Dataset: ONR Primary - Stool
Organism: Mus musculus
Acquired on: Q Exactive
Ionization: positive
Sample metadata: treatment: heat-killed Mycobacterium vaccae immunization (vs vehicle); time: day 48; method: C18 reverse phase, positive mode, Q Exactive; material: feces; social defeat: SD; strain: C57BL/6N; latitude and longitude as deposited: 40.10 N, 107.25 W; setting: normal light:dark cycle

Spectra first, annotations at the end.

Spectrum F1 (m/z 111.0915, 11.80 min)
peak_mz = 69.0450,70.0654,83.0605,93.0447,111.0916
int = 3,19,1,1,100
assignment = C3H5N2+ loss of C3H6,C4H8N+ loss of C2H3N,C4H7N2+ loss of C2H4,-,C6H11N2+ (precursor)
Spectrum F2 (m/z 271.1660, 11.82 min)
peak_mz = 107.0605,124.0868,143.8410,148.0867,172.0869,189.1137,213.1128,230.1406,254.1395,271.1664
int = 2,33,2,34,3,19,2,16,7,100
assignment = C6H7N2+,C6H10N3+,-,C8H10N3+,C10H10N3+ loss of C4H9N3,C10H13N4+ loss of C4H6N2,C12H13N4+ loss of C2H6N2,C12H16N5+ loss of C2H3N,C14H16N5+ loss of NH3,C14H19N6+ (precursor)
Spectrum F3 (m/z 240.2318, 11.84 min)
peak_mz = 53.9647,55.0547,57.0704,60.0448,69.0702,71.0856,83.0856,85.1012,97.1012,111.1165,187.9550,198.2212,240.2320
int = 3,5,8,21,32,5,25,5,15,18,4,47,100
assignment = -,C4H7+,C4H9+,C2H6NO+,C5H9+,C5H11+,C6H11+,C6H13+,C7H13+,C8H15+,-,C13H28N+ loss of C2H2O,C15H30NO+ (precursor)
Spectrum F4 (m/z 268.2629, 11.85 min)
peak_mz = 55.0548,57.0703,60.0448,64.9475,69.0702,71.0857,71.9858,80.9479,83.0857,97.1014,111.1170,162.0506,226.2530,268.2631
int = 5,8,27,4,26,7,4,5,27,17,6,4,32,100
assignment = C4H7+,C4H9+,C2H6NO+,-,C5H9+,C5H11+,-,-,C6H11+,C7H13+,C8H15+,-,C15H32N+ loss of C2H2O,C17H34NO+ (precursor)
Spectrum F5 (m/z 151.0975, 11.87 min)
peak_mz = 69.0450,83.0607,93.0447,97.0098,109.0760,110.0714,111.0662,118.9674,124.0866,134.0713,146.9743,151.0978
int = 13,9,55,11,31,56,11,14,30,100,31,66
assignment = C3H5N2+ loss of C4H6N2,C4H7N2+ loss of C3H4N2,C5H5N2+ loss of C2H6N2,-,C6H9N2+ loss of CH2N2,C5H8N3+ loss of C2H3N,C4H7N4+ loss of C3H4,-,C6H10N3+ loss of HCN,C7H8N3+ loss of NH3,-,C7H11N4+ (precursor)

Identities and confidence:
F1 (111.0915): Composition C6H11N2+; not identified further. Confidence 1.00.
F2 (271.1660): Best ion formula, uncertain: C14H19N6+.
F3 (240.2318): Composition C15H30NO+; not identified further.
F4 (268.2629): Composition C17H34NO+; not identified further. Confidence 1.00.
F5 (151.0975): Best ion formula, uncertain: C7H11N4+.
